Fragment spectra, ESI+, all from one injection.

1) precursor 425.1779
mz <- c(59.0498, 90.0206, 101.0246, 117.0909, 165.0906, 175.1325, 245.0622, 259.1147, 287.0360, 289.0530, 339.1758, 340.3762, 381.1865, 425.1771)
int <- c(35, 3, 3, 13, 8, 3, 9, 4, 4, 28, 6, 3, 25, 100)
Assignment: Ion C19H30NaO9+, likely [M+Na]+ of C19H30O9; structure open. (p = 0.93). Retention 6.2 min.
Candidates for C19H30O9 [M+Na]+, with the chance of each: C=CC(C)(CCC=C(C)C)OC1OC(COC(=O)CC(=O)O)C(O)C(O)C1O: 0.41; CC(C)=CCCC(C)=CCOC1OC(COC(=O)CC(=O)O)C(O)C(O)C1O: 0.19; not listed: 0.40

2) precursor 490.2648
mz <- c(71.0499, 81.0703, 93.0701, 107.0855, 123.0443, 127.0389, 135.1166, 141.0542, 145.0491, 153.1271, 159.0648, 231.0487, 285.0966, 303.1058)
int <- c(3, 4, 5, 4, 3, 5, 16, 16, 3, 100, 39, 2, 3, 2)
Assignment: Composition C23H40NO10+; not identified further. (p = 0.96). Retention 6.2 min.

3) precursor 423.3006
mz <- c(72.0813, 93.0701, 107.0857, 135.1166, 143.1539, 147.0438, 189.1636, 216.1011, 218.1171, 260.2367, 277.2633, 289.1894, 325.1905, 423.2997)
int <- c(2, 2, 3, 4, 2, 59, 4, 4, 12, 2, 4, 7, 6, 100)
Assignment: Composition C27H39N2O2+; not identified further. (p = 0.96). Retention 6.3 min.

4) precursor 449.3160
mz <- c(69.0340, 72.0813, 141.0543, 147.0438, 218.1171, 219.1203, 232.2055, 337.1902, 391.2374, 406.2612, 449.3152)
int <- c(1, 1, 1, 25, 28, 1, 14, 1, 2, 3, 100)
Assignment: C29H41N2O2+ fits the precursor and fragments; [M+H]+ of C29H40N2O2. Structure not assigned. Retention 6.3 min.

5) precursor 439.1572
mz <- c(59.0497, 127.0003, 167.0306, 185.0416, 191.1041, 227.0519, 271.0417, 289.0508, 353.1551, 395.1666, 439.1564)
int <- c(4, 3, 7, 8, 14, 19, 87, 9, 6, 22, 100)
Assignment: Ion C19H28NaO10+, likely [M+Na]+ of C19H28O10; structure open. (p = 0.99). Retention 6.3 min.
Candidates for C19H28O10 [M+Na]+, with the chance of each: CC(C)=CCCC(C)=CC(=O)OC1OC(COC(=O)CC(=O)O)C(O)C(O)C1O (in silico): 0.10; not listed: 0.90

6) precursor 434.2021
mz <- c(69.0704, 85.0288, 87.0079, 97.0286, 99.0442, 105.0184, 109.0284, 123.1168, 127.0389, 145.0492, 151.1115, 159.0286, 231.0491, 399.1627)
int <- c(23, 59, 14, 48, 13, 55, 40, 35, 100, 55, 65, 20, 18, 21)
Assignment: Level 3: related to the [M+NH4]+ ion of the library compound, Cc1cc(OC2OC(COC(=O)CC(=O)O)C(O)C(O)C2O)c(C(C)C)cc1O, with +H2 (+2.0157 Da). Formula C19H28O10, [M+NH4]+. The formula is firmer than the structure. Retention 6.3 min.

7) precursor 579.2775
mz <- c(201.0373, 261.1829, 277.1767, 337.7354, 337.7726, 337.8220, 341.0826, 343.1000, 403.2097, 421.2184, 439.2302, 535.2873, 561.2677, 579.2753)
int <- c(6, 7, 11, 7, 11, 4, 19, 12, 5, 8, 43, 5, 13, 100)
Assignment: Ion C28H44NaO11+, likely [M+Na]+ of C28H44O11; structure open. (p = 0.94). Retention 6.4 min.

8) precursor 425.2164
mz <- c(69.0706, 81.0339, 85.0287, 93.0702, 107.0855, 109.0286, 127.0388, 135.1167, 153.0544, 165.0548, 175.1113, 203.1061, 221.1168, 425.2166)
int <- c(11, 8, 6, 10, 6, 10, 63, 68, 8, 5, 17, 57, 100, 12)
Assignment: Composition C22H33O8+; not identified further. (p = 0.95). Retention 6.8 min.

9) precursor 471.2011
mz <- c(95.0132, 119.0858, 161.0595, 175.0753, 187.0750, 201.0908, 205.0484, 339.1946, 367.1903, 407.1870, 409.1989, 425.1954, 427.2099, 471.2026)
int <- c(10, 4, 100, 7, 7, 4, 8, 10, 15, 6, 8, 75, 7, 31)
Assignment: [M+H]+ of Limonin (C26H30O8); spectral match. CC1(C)OC2CC(=O)OCC23C1CC(=O)C1(C)C3CCC2(C)C(c3ccoc3)OC(=O)C3OC321. Retention 7.2 min.

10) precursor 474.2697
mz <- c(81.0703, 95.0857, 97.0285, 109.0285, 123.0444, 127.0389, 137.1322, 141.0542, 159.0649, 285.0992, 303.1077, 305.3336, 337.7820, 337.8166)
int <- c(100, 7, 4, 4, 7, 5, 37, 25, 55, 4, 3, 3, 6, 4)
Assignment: Ion C23H40NO9+, likely [M+NH4]+ of C23H36O9; structure open. (p = 0.97). Retention 7.2 min.

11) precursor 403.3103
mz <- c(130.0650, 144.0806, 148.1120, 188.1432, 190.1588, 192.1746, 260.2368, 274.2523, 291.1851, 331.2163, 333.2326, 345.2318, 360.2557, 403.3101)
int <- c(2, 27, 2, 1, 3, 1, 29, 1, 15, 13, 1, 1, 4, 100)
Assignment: Composition C28H39N2+; not identified further. (p = 0.95). Retention 7.3 min.

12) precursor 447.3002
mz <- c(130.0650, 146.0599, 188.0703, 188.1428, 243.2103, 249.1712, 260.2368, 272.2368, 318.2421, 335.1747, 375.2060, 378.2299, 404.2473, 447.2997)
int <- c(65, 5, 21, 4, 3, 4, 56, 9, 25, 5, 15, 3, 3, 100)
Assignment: Composition C29H39N2O2+; not identified further. (p = 0.96). Retention 7.4 min.

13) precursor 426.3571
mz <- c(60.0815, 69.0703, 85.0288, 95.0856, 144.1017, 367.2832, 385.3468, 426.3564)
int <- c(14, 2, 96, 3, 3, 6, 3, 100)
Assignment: Composition C25H48NO4+; not identified further. (p = 1.00). Retention 7.5 min.

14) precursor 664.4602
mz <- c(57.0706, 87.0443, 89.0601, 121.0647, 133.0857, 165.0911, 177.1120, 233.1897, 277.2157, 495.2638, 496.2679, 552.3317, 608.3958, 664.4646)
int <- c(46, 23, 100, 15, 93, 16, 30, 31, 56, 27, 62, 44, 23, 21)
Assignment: Ion C34H66NO11+, likely [M+NH4]+ of C34H62O11; structure open. (p = 0.95). Retention 8.1 min.
Candidates for C34H62O11 [M+NH4]+, with the chance of each: Oxtoxynol-10, CC(C)(C)CC(C)(C)c1ccc(OCCOCCOCCOCCOCCOCCOCCOCCOCCOCCO)cc1: 0.48; CCCCCCCCc1ccc(OCCOCCOCCOCCOCCOCCOCCOCCOCCOCCO)cc1: 0.10; not listed: 0.42

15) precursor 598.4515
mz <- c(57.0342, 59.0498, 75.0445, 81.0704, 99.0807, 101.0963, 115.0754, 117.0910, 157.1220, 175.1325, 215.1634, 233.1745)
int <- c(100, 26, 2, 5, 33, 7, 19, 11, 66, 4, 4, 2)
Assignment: Ion C30H64NO10+, likely [M+NH4]+ of C30H60O10; structure open. (p = 0.95). Retention 8.2 min.
Candidates for C30H60O10 [M+NH4]+, with the chance of each: C=CCOCC(C)OCC(C)OCC(C)OCC(C)OCC(C)OCC(C)OCC(C)OCC(C)OCC(C)O (in silico): 0.18; C=CCOC(C)COC(C)COC(C)COC(C)COC(C)COC(C)COC(C)COC(C)COC(C)CO (in silico): 0.05; not listed: 0.77

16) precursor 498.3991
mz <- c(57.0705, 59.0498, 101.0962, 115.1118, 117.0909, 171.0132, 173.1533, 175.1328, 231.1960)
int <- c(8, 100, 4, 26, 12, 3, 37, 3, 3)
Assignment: Ion C25H56NO8+, likely [M+NH4]+ of C25H52O8; structure open. (p = 0.95). Retention 8.3 min.
Candidates for C25H52O8 [M+NH4]+, with the chance of each: CCCCOCC(C)OCC(C)OCC(C)OCC(C)OCC(C)OCC(C)OCC(C)O: 0.36; CCCCOC(C)COC(C)COC(C)COC(C)COC(C)COC(C)COC(C)CO: 0.07; CCC(C)OCC(C)OCC(C)OCC(C)OCC(C)OCC(C)OCC(C)OCC(C)O: 0.05; CC(C)COC(C)COC(C)COC(C)COC(C)COC(C)COC(C)COC(C)CO: 0.04; not listed: 0.48

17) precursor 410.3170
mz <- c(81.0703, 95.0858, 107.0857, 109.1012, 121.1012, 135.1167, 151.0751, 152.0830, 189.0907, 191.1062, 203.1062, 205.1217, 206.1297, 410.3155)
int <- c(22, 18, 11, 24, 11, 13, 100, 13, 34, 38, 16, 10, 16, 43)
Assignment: Precursor ion composition C28H42O2+; no structure assigned. Retention 8.3 min.

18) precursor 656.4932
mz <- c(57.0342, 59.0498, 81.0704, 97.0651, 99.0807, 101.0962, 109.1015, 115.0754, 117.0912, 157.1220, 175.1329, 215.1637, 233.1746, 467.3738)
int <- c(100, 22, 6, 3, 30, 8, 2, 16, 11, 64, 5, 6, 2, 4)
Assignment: Ion C33H70NO11+, likely [M+NH4]+ of C33H66O11; structure open. (p = 0.96). Retention 8.4 min.
Candidates for C33H66O11 [M+NH4]+, with the chance of each: C=CCOCC(C)OCC(C)OCC(C)OCC(C)OCC(C)OCC(C)OCC(C)OCC(C)OCC(C)OCC(C)O (in silico): 0.10; C=CCOC(C)COC(C)COC(C)COC(C)COC(C)COC(C)COC(C)COC(C)COC(C)COC(C)CO (in silico): 0.08; CCC(C)(C)C(=O)OCC(C)OCC(C)OCC(C)OCC(C)OCC(C)OCC(C)OCC(C)OCC(C)OCC(C)O: 0.03; C=CCOCCCOCCCOCCCOCCCOCCCOCCCOCCCOCCCOCCCOCC(C)O: 0.03; not listed: 0.76

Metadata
Species: Citrus limonia
Acquired on: Orbitrap Fusion
Material: stem
Setting: botanical garden, adult live plants
Data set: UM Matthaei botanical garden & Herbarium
